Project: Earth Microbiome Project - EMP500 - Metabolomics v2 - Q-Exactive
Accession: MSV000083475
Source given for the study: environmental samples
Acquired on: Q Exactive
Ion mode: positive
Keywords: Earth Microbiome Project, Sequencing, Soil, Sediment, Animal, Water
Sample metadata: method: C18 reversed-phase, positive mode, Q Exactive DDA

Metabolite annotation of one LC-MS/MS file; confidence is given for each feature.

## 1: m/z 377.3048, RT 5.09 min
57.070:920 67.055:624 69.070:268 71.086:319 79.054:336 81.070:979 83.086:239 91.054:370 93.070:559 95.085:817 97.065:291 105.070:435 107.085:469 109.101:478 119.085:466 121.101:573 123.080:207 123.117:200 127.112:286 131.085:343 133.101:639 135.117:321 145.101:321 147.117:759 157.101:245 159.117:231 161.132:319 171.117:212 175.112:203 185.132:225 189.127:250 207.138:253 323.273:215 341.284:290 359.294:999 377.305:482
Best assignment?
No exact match. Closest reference: FA 18:2;O3 ([M+H-2H2O]+ 293.2111), shifted by +84.0939 (+C6H12). (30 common, 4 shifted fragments) That gives C24H41O3+. Likely change: C6H12 more (longer chain). The link is tentative.
Assigned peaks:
  377.305 = C24H41O3+ (precursor)
  359.294 = C24H39O2+ (H2O lost)
  341.284 = C24H37O+ (2 H2O lost)
  323.273 = C24H35+ (3 H2O lost)
  171.117 = C13H15+
  161.132 = C12H17+
  159.117 = C12H15+
  123.117 = C9H15+
  123.080 = C8H11O+
  119.085 = C9H11+
  109.101 = C8H13+
  107.085 = C8H11+
  105.070 = C8H9+
  97.065 = C6H9O+
  95.085 = C7H11+
  93.070 = C7H9+
  91.054 = C7H7+
  83.086 = C6H11+
  81.070 = C6H9+
  79.054 = C6H7+
  69.070 = C5H9+
  67.055 = C5H7+

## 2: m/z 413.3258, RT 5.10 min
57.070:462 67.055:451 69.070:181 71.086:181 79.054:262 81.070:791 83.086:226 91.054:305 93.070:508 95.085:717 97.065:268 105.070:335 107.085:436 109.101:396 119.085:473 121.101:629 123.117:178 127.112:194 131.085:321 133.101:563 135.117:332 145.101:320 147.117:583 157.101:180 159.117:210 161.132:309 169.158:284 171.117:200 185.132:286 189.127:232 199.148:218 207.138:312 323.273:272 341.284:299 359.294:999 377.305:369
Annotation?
Ion C24H45O5+, likely [M+H]+ of C24H44O5; structure open.
Assigned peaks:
  377.305 = C24H41O3+ (2 H2O lost)
  359.294 = C24H39O2+ (3 H2O lost)
  341.284 = C24H37O+ (H8O4 lost)
  323.273 = C24H35+ (H10O5 lost)
  207.138 = C13H19O2+
  199.148 = C15H19+
  189.127 = C13H17O+
  185.132 = C14H17+
  171.117 = C13H15+
  169.158 = C11H21O+
  161.132 = C12H17+
  159.117 = C12H15+
  157.101 = C12H13+
  127.112 = C8H15O+
  123.117 = C9H15+
  119.085 = C9H11+
  109.101 = C8H13+
  107.085 = C8H11+
  105.070 = C8H9+
  97.065 = C6H9O+
  95.085 = C7H11+
  93.070 = C7H9+
  91.054 = C7H7+
  83.086 = C6H11+
  81.070 = C6H9+
  79.054 = C6H7+
  71.086 = C5H11+
  69.070 = C5H9+
  67.055 = C5H7+
  57.070 = C4H9+

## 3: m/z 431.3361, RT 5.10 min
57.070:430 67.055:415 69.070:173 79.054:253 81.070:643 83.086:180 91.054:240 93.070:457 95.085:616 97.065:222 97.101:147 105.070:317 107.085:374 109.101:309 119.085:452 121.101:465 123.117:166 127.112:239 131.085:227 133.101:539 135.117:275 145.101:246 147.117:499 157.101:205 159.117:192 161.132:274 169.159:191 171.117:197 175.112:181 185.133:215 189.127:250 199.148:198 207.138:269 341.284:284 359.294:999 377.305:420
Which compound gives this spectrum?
Ion C24H47O6+, likely [M+H]+ of C24H46O6; structure open.
Assigned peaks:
  377.305 = C24H41O3+ (3 H2O lost)
  359.294 = C24H39O2+ (H8O4 lost)
  341.284 = C24H37O+ (H10O5 lost)
  207.138 = C13H19O2+
  199.148 = C15H19+
  189.127 = C13H17O+
  185.133 = C14H17+
  175.112 = C12H15O+
  171.117 = C13H15+
  169.159 = C11H21O+
  161.132 = C12H17+
  159.117 = C12H15+
  157.101 = C12H13+
  127.112 = C8H15O+
  123.117 = C9H15+
  119.085 = C9H11+
  109.101 = C8H13+
  107.085 = C8H11+
  105.070 = C8H9+
  97.101 = C7H13+
  97.065 = C6H9O+
  95.085 = C7H11+
  93.070 = C7H9+
  91.054 = C7H7+
  83.086 = C6H11+
  81.070 = C6H9+
  79.054 = C6H7+
  69.070 = C5H9+
  67.055 = C5H7+
  57.070 = C4H9+

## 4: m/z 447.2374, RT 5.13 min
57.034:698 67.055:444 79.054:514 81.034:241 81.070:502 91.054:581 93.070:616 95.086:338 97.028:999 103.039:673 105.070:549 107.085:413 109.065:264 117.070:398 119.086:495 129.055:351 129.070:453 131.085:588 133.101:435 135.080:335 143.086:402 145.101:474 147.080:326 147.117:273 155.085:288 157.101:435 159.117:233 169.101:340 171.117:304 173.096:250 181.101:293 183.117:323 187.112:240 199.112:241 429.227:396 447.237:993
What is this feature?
Composition C25H35O7+; not identified further.
Assigned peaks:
  447.237 = C25H35O7+ (precursor)
  429.227 = C25H33O6+ (H2O lost)
  199.112 = C14H15O+
  187.112 = C13H15O+
  183.117 = C14H15+
  181.101 = C14H13+
  173.096 = C12H13O+
  171.117 = C13H15+
  169.101 = C13H13+
  159.117 = C12H15+
  157.101 = C12H13+
  155.085 = C12H11+
  147.080 = C10H11O+
  143.086 = C11H11+
  135.080 = C9H11O+
  129.070 = C10H9+
  129.055 = C6H9O3+
  119.086 = C9H11+
  117.070 = C9H9+
  109.065 = C7H9O+
  107.085 = C8H11+
  105.070 = C8H9+
  103.039 = C4H7O3+
  97.028 = C5H5O2+
  95.086 = C7H11+
  93.070 = C7H9+
  91.054 = C7H7+
  81.070 = C6H9+
  81.034 = C5H5O+
  79.054 = C6H7+
  67.055 = C5H7+
  57.034 = C3H5O+

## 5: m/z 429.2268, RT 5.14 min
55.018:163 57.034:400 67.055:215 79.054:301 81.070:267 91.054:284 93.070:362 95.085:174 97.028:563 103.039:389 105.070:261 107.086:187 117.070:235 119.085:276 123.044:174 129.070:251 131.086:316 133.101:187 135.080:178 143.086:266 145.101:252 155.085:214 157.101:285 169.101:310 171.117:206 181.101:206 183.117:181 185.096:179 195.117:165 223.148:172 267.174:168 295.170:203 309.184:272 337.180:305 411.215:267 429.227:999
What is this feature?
Composition C25H33O6+; not identified further.
Assigned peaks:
  429.227 = C25H33O6+ (precursor)
  411.215 = C25H31O5+ (H2O lost)
  337.180 = C22H25O3+ (C3H8O3 lost)
  309.184 = C21H25O2+
  295.170 = C20H23O2+
  267.174 = C19H23O+
  223.148 = C17H19+
  195.117 = C15H15+
  185.096 = C13H13O+
  183.117 = C14H15+
  181.101 = C14H13+
  171.117 = C13H15+
  169.101 = C13H13+
  157.101 = C12H13+
  155.085 = C12H11+
  143.086 = C11H11+
  135.080 = C9H11O+
  129.070 = C10H9+
  123.044 = C7H7O2+
  119.085 = C9H11+
  117.070 = C9H9+
  107.086 = C8H11+
  105.070 = C8H9+
  103.039 = C4H7O3+
  97.028 = C5H5O2+
  95.085 = C7H11+
  93.070 = C7H9+
  91.054 = C7H7+
  81.070 = C6H9+
  79.054 = C6H7+
  67.055 = C5H7+
  57.034 = C3H5O+
  55.018 = C3H3O+

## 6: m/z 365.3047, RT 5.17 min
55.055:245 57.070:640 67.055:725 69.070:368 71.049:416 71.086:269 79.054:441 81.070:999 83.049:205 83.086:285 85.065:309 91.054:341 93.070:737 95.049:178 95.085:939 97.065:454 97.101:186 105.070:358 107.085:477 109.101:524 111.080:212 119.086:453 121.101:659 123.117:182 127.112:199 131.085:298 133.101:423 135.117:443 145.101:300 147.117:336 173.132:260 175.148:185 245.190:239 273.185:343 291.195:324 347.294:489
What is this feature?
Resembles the [M+H]+ spectrum of FA 18:2;O (m/z 297.2424); the precursor differs by +C5H8. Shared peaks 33, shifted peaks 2. So [M+H]+ of C23H40O3. The formula is firmer than the structure.
Assigned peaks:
  347.294 = C23H39O2+ (H2O lost)
  175.148 = C13H19+
  173.132 = C13H17+
  123.117 = C9H15+
  119.086 = C9H11+
  111.080 = C7H11O+
  109.101 = C8H13+
  107.085 = C8H11+
  105.070 = C8H9+
  97.101 = C7H13+
  97.065 = C6H9O+
  95.085 = C7H11+
  93.070 = C7H9+
  91.054 = C7H7+
  85.065 = C5H9O+
  83.086 = C6H11+
  83.049 = C5H7O+
  81.070 = C6H9+
  79.054 = C6H7+
  71.086 = C5H11+
  71.049 = C4H7O+
  69.070 = C5H9+
  67.055 = C5H7+
  57.070 = C4H9+
  55.055 = C4H7+

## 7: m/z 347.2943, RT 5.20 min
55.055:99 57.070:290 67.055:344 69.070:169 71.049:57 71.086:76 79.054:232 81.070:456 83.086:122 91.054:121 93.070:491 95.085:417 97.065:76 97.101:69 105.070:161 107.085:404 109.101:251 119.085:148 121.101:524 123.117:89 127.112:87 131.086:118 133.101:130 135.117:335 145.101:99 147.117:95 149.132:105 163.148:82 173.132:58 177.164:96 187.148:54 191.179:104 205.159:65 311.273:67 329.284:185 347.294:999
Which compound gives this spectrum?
Composition C23H39O2+; not identified further.
Assigned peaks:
  347.294 = C23H39O2+ (precursor)
  329.284 = C23H37O+ (H2O lost)
  311.273 = C23H35+ (2 H2O lost)
  205.159 = C14H21O+
  191.179 = C14H23+
  187.148 = C14H19+
  177.164 = C13H21+
  173.132 = C13H17+
  163.148 = C12H19+
  149.132 = C11H17+
  127.112 = C8H15O+
  123.117 = C9H15+
  119.085 = C9H11+
  109.101 = C8H13+
  107.085 = C8H11+
  105.070 = C8H9+
  97.101 = C7H13+
  97.065 = C6H9O+
  95.085 = C7H11+
  93.070 = C7H9+
  91.054 = C7H7+
  83.086 = C6H11+
  81.070 = C6H9+
  79.054 = C6H7+
  71.086 = C5H11+
  71.049 = C4H7O+
  69.070 = C5H9+
  67.055 = C5H7+
  57.070 = C4H9+
  55.055 = C4H7+

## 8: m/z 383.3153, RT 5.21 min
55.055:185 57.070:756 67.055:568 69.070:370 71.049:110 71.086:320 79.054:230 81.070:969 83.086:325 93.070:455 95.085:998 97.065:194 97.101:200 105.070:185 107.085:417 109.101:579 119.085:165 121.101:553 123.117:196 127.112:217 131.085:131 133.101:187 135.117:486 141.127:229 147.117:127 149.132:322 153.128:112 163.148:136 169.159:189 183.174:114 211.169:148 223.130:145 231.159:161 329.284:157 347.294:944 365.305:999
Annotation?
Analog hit: FA 18:1;O2 | [M+H]+ | delta +68.0626 | +C5H8. (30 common, 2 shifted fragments) Likely C23H42O4, observed as [M+H]+. The link is tentative.
Assigned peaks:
  347.294 = C23H39O2+ (2 H2O lost)
  329.284 = C23H37O+ (3 H2O lost)
  163.148 = C12H19+
  153.128 = C10H17O+
  149.132 = C11H17+
  123.117 = C9H15+
  119.085 = C9H11+
  109.101 = C8H13+
  107.085 = C8H11+
  105.070 = C8H9+
  97.101 = C7H13+
  97.065 = C6H9O+
  95.085 = C7H11+
  93.070 = C7H9+
  83.086 = C6H11+
  81.070 = C6H9+
  79.054 = C6H7+
  71.086 = C5H11+
  71.049 = C4H7O+
  69.070 = C5H9+
  67.055 = C5H7+
  57.070 = C4H9+
  55.055 = C4H7+

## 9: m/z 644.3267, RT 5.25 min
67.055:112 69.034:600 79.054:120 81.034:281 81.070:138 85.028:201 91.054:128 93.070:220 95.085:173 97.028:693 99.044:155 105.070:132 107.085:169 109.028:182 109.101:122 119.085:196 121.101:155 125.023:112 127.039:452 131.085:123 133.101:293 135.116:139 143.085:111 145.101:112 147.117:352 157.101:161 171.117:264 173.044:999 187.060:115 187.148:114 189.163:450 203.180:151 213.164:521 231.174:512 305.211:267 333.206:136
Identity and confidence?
Ion C31H50NO13+, likely [M+NH4]+ of C31H46O13; structure open.
Assigned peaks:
  333.206 = C20H29O4+
  305.211 = C19H29O3+
  231.174 = C16H23O+
  213.164 = C16H21+
  203.180 = C15H23+
  189.163 = C14H21+
  187.148 = C14H19+
  187.060 = C8H11O5+
  173.044 = C7H9O5+
  171.117 = C13H15+
  157.101 = C12H13+
  143.085 = C11H11+
  127.039 = C6H7O3+
  125.023 = C6H5O3+
  119.085 = C9H11+
  109.101 = C8H13+
  109.028 = C6H5O2+
  107.085 = C8H11+
  105.070 = C8H9+
  99.044 = C5H7O2+
  97.028 = C5H5O2+
  95.085 = C7H11+
  93.070 = C7H9+
  91.054 = C7H7+
  85.028 = C4H5O2+
  81.070 = C6H9+
  81.034 = C5H5O+
  79.054 = C6H7+
  69.034 = C4H5O+
  67.055 = C5H7+

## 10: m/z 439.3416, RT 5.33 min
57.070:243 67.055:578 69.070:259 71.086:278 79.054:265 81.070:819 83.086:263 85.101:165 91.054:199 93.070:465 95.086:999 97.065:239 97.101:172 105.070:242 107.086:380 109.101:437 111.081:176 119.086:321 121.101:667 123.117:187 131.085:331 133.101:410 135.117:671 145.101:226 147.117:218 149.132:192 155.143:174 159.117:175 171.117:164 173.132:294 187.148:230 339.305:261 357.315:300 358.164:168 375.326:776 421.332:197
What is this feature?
Best ion formula, uncertain: C26H47O5+.
Assigned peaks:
  421.332 = C26H45O4+ (H2O lost)
  375.326 = C25H43O2+ (CH2O2 + H2O lost)
  357.315 = C25H41O+ (CH6O4 lost)
  339.305 = C25H39+
  187.148 = C14H19+
  173.132 = C13H17+
  171.117 = C13H15+
  159.117 = C12H15+
  155.143 = C10H19O+
  149.132 = C11H17+
  123.117 = C9H15+
  119.086 = C9H11+
  111.081 = C7H11O+
  109.101 = C8H13+
  107.086 = C8H11+
  105.070 = C8H9+
  97.101 = C7H13+
  97.065 = C6H9O+
  95.086 = C7H11+
  93.070 = C7H9+
  91.054 = C7H7+
  85.101 = C6H13+
  83.086 = C6H11+
  81.070 = C6H9+
  79.054 = C6H7+
  71.086 = C5H11+
  69.070 = C5H9+
  67.055 = C5H7+
  57.070 = C4H9+

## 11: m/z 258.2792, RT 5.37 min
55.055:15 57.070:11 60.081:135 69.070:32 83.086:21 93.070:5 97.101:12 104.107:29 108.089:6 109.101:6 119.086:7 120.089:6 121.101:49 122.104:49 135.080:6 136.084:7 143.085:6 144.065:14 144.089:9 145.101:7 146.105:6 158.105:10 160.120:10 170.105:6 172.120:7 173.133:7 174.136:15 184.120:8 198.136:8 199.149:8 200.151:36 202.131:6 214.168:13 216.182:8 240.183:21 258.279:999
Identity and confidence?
Composition C16H36NO+; not identified further.
Assigned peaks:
  258.279 = C16H36NO+ (precursor)
  109.101 = C8H13+
  104.107 = C5H14NO+
  97.101 = C7H13+
  83.086 = C6H11+
  69.070 = C5H9+
  60.081 = C3H10N+
  57.070 = C4H9+
  55.055 = C4H7+

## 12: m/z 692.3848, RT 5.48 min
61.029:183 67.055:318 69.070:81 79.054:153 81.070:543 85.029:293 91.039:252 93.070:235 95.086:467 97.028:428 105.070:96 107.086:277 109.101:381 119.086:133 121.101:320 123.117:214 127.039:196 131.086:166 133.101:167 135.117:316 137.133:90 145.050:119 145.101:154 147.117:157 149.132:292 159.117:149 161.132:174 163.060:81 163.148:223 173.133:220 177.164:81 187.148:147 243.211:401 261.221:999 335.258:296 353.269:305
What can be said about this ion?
Ion C33H58NO14+, likely [M+NH4]+ of C33H54O14; structure open.
Assigned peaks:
  353.269 = C21H37O4+
  335.258 = C21H35O3+
  261.221 = C18H29O+
  243.211 = C18H27+
  187.148 = C14H19+
  177.164 = C13H21+
  173.133 = C13H17+
  163.148 = C12H19+
  163.060 = C6H11O5+
  161.132 = C12H17+
  159.117 = C12H15+
  149.132 = C11H17+
  145.050 = C6H9O4+
  137.133 = C10H17+
  127.039 = C6H7O3+
  123.117 = C9H15+
  119.086 = C9H11+
  109.101 = C8H13+
  107.086 = C8H11+
  105.070 = C8H9+
  97.028 = C5H5O2+
  95.086 = C7H11+
  93.070 = C7H9+
  91.039 = C3H7O3+
  85.029 = C4H5O2+
  81.070 = C6H9+
  79.054 = C6H7+
  69.070 = C5H9+
  67.055 = C5H7+
  61.029 = C2H5O2+

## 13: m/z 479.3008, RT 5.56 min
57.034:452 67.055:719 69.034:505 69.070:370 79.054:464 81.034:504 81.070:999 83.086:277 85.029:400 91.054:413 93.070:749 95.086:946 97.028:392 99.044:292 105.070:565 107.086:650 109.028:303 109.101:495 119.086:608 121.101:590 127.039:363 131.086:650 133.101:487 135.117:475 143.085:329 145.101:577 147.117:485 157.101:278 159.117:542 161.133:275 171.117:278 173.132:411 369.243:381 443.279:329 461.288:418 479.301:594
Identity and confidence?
Composition C27H43O7+; not identified further.
Assigned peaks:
  479.301 = C27H43O7+ (precursor)
  461.288 = C27H41O6+ (H2O lost)
  443.279 = C27H39O5+ (2 H2O lost)
  369.243 = C24H33O3+
  173.132 = C13H17+
  171.117 = C13H15+
  161.133 = C12H17+
  159.117 = C12H15+
  157.101 = C12H13+
  143.085 = C11H11+
  127.039 = C6H7O3+
  119.086 = C9H11+
  109.101 = C8H13+
  109.028 = C6H5O2+
  107.086 = C8H11+
  105.070 = C8H9+
  99.044 = C5H7O2+
  97.028 = C5H5O2+
  95.086 = C7H11+
  93.070 = C7H9+
  91.054 = C7H7+
  85.029 = C4H5O2+
  83.086 = C6H11+
  81.070 = C6H9+
  81.034 = C5H5O+
  79.054 = C6H7+
  69.070 = C5H9+
  69.034 = C4H5O+
  67.055 = C5H7+
  57.034 = C3H5O+

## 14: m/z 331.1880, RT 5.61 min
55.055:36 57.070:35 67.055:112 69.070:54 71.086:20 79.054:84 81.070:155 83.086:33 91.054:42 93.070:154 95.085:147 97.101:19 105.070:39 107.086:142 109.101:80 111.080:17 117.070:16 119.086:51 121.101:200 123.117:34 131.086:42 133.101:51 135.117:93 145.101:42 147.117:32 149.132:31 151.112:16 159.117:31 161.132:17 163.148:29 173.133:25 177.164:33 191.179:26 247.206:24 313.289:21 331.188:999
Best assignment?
Composition C18H28NaO4+; not identified further. Another ion of the same compound would help confirm this.
Assigned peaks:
  331.188 = C18H28NaO4+ (precursor)
  247.206 = C17H27O+ (CHNaO3 lost)
  191.179 = C14H23+
  177.164 = C13H21+
  173.133 = C13H17+
  163.148 = C12H19+
  161.132 = C12H17+
  159.117 = C12H15+
  151.112 = C10H15O+
  149.132 = C11H17+
  123.117 = C9H15+
  119.086 = C9H11+
  117.070 = C9H9+
  111.080 = C7H11O+
  109.101 = C8H13+
  107.086 = C8H11+
  105.070 = C8H9+
  97.101 = C7H13+
  95.085 = C7H11+
  93.070 = C7H9+
  91.054 = C7H7+
  83.086 = C6H11+
  81.070 = C6H9+
  79.054 = C6H7+
  71.086 = C5H11+
  69.070 = C5H9+
  67.055 = C5H7+
  57.070 = C4H9+
  55.055 = C4H7+

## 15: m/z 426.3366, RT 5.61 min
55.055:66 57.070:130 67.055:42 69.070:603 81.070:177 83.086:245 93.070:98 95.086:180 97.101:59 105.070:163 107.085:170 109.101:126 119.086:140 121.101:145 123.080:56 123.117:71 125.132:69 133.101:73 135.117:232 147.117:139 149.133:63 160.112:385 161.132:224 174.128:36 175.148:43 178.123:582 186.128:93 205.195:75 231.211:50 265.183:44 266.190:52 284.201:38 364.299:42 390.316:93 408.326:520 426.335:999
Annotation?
Composition C28H44NO2+; not identified further.
Assigned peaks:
  426.335 = C28H44NO2+ (precursor)
  408.326 = C28H42NO+ (H2O lost)
  390.316 = C28H40N+ (2 H2O lost)
  364.299 = C26H38N+ (C2H6O2 lost)
  284.201 = C19H26NO+
  266.190 = C19H24N+
  231.211 = C17H27+
  205.195 = C15H25+
  186.128 = C13H16N+
  178.123 = C11H16NO+
  175.148 = C13H19+
  174.128 = C12H16N+
  161.132 = C12H17+
  160.112 = C11H14N+
  149.133 = C11H17+
  125.132 = C9H17+
  123.117 = C9H15+
  123.080 = C8H11O+
  119.086 = C9H11+
  109.101 = C8H13+
  107.085 = C8H11+
  105.070 = C8H9+
  97.101 = C7H13+
  95.086 = C7H11+
  93.070 = C7H9+
  83.086 = C6H11+
  81.070 = C6H9+
  69.070 = C5H9+
  67.055 = C5H7+
  57.070 = C4H9+
  55.055 = C4H7+

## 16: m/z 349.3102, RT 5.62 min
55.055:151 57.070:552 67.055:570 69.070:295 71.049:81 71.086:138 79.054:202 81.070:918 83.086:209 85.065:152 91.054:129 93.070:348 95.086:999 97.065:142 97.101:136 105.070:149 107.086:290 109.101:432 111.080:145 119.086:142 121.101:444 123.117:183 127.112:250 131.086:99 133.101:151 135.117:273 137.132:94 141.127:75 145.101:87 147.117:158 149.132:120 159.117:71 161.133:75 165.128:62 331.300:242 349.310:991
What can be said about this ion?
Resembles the [M+H-H2O]+ spectrum of FA 20:2;O (m/z 307.2632); the precursor differs by +C3H6. 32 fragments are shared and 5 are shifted. Ion formula C23H41O2+. Most simply C3H6 more (longer chain), position undetermined. The link is tentative.
Assigned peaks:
  349.310 = C23H41O2+ (precursor)
  331.300 = C23H39O+ (H2O lost)
  165.128 = C11H17O+
  161.133 = C12H17+
  159.117 = C12H15+
  149.132 = C11H17+
  141.127 = C9H17O+
  137.132 = C10H17+
  127.112 = C8H15O+
  123.117 = C9H15+
  119.086 = C9H11+
  111.080 = C7H11O+
  109.101 = C8H13+
  107.086 = C8H11+
  105.070 = C8H9+
  97.101 = C7H13+
  97.065 = C6H9O+
  95.086 = C7H11+
  93.070 = C7H9+
  91.054 = C7H7+
  85.065 = C5H9O+
  83.086 = C6H11+
  81.070 = C6H9+
  79.054 = C6H7+
  71.086 = C5H11+
  69.070 = C5H9+
  67.055 = C5H7+
  57.070 = C4H9+
  55.055 = C4H7+

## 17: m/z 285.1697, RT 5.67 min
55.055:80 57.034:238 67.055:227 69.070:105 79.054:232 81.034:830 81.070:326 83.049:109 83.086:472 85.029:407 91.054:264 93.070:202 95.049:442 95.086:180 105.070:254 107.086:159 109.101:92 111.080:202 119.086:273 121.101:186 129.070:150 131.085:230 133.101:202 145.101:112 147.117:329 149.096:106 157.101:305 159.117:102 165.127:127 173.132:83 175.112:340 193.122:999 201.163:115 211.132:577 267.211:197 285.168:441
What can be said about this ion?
Composition C15H25O5+; not identified further. Likely class: Fatty Acyls.
Assigned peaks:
  285.168 = C15H25O5+ (precursor)
  211.132 = C12H19O3+ (C3H6O2 lost)
  193.122 = C12H17O2+ (C3H8O3 lost)
  175.112 = C12H15O+
  173.132 = C13H17+
  165.127 = C11H17O+
  159.117 = C12H15+
  157.101 = C12H13+
  149.096 = C10H13O+
  129.070 = C10H9+
  119.086 = C9H11+
  111.080 = C7H11O+
  109.101 = C8H13+
  107.086 = C8H11+
  105.070 = C8H9+
  95.086 = C7H11+
  95.049 = C6H7O+
  93.070 = C7H9+
  91.054 = C7H7+
  85.029 = C4H5O2+
  83.086 = C6H11+
  83.049 = C5H7O+
  81.070 = C6H9+
  81.034 = C5H5O+
  79.054 = C6H7+
  69.070 = C5H9+
  67.055 = C5H7+
  57.034 = C3H5O+
  55.055 = C4H7+

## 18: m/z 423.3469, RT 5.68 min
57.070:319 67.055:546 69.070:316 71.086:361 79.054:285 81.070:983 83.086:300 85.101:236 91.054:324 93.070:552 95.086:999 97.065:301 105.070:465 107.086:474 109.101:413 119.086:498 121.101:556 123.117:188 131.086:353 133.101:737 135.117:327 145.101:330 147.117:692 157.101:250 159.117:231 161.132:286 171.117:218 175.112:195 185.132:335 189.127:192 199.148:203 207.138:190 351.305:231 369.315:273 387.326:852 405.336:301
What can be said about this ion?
Composition C26H47O4+; not identified further.
Assigned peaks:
  405.336 = C26H45O3+ (H2O lost)
  387.326 = C26H43O2+ (2 H2O lost)
  369.315 = C26H41O+ (3 H2O lost)
  351.305 = C26H39+ (H8O4 lost)
  207.138 = C13H19O2+
  199.148 = C15H19+
  189.127 = C13H17O+
  185.132 = C14H17+
  175.112 = C12H15O+
  171.117 = C13H15+
  161.132 = C12H17+
  159.117 = C12H15+
  157.101 = C12H13+
  123.117 = C9H15+
  119.086 = C9H11+
  109.101 = C8H13+
  107.086 = C8H11+
  105.070 = C8H9+
  97.065 = C6H9O+
  95.086 = C7H11+
  93.070 = C7H9+
  91.054 = C7H7+
  85.101 = C6H13+
  83.086 = C6H11+
  81.070 = C6H9+
  79.054 = C6H7+
  71.086 = C5H11+
  69.070 = C5H9+
  67.055 = C5H7+
  57.070 = C4H9+
